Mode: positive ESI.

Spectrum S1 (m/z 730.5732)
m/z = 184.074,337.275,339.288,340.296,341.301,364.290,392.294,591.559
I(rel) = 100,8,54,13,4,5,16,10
annotation = -,C21H37O3+,C21H39O3+,-,-,-,-,-
Best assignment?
The ion is C41H81NO7P+. Class: Glycerophospholipids. Estimated probability 1.00. tR 6.9 min.

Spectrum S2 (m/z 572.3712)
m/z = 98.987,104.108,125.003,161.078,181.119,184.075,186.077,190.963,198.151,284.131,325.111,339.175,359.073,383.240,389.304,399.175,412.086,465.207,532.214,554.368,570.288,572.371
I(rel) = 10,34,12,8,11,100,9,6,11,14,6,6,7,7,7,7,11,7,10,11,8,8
annotation = -,C5H14NO+,-,-,-,-,-,-,C11H20NO2+,C17H18NO3+,-,C18H28O4P+,-,-,C25H41O3+,-,-,-,-,C30H53NO6P+ (H2O lost),-,C30H55NO7P+ (precursor)
What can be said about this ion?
LPC 22:4, C30H54NO7P, [M+H]+; lysophosphatidylcholine by its class-specific fragments. tR 7.0 min.

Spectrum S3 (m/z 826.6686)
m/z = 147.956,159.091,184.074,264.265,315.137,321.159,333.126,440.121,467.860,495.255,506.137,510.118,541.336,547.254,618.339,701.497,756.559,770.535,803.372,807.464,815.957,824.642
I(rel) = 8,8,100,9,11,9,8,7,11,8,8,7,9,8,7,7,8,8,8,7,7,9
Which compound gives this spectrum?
Lipid: PC O-40:3 (C48H92NO7P, [M+H]+). tR 7.2 min.

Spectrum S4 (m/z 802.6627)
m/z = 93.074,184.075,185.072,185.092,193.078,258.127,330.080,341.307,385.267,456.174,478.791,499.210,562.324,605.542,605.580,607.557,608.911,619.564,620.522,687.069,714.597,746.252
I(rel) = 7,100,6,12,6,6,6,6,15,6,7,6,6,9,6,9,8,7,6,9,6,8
annotation = -,-,-,C6H18O4P+,-,-,-,C21H41O3+,-,-,-,-,-,-,-,-,-,C40H75O4+,-,-,C45H81NO3P+ (CH12O4 lost),-
Which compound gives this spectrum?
[M+H]+ of PC O-38:1, C46H92NO7P (rule-based lipid annotation). tR 7.3 min.

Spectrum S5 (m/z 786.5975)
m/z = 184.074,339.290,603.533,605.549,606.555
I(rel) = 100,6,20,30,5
annotation = -,C21H39O3+,-,-,-
Annotation?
[M+H]+ of PC 36:2, C44H84NO8P (rule-based lipid annotation). tR 7.3 min.

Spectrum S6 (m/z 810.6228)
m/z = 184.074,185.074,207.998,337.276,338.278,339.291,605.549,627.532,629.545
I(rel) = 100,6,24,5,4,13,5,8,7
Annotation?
Unassigned. tR 7.3 min.

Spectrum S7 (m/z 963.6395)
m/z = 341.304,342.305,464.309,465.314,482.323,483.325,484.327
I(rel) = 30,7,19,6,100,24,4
annotation = C21H41O3+,-,-,-,-,-,-
What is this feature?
The ion is C46H97N2O14P2+. Class: Glycerophospholipids. Estimated probability 0.95. tR 7.3 min.

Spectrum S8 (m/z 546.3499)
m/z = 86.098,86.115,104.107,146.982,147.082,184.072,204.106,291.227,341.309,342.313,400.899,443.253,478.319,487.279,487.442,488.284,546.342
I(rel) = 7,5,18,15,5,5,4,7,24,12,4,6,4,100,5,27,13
annotation = C5H12N+,-,C5H14NO+,C2H5NaO4P+,-,-,-,-,-,-,-,-,-,C23H45NaO7P+ (C3H9N lost),-,-,-
What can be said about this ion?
Tentative: LPC 18:0 (C26H54NO7P, [M+Na]+). Belongs to lysophosphatidylcholine. tR 7.4 min.

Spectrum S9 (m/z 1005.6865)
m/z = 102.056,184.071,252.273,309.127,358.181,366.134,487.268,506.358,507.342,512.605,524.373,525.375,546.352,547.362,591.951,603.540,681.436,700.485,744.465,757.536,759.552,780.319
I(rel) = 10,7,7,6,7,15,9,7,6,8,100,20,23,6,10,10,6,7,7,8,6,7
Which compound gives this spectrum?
Unassigned. tR 7.4 min.

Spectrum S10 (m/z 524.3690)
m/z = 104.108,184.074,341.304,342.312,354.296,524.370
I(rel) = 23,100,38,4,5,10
annotation = C5H14NO+,-,C21H41O3+,-,-,C26H55NO7P+ (precursor)
What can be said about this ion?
Level 3: LPC 18:0 | C26H54NO7P | [M+H]+. The spectrum gives chain length, not branching or attachment site. Possibly an in-source product of S9. tR 7.4 min.

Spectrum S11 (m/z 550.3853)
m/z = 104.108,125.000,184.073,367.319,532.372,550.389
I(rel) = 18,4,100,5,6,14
annotation = C5H14NO+,C2H6O4P+,-,C23H43O3+,C28H55NO6P+ (H2O lost),C28H57NO7P+ (precursor)
What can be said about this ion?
Level 3: LPC 20:1 | C28H56NO7P | [M+H]+. tR 7.5 min.

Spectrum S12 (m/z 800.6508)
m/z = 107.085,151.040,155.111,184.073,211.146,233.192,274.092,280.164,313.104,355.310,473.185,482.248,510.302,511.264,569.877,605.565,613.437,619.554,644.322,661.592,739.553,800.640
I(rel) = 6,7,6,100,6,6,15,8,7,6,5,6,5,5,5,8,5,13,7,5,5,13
annotation = C8H11+,C8H7O3+,-,-,C9H24O3P+,C16H25O+,-,-,-,-,-,-,-,-,-,-,-,-,-,C39H82O5P+,-,-
Best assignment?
[M+H]+ of PC O-38:2, C46H90NO7P (rule-based lipid annotation). tR 7.5 min.

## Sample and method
Source: Homo sapiens
Mass spectrometer: maXis
Sample metadata: material: sputum; extract: ethyl acetate and methanol; clinical group: cystic fibrosis; method: Bruker maXis Impact II, C18 reversed-phase LC-MS/MS
Data set: Longitudinal CF Sputum Samples
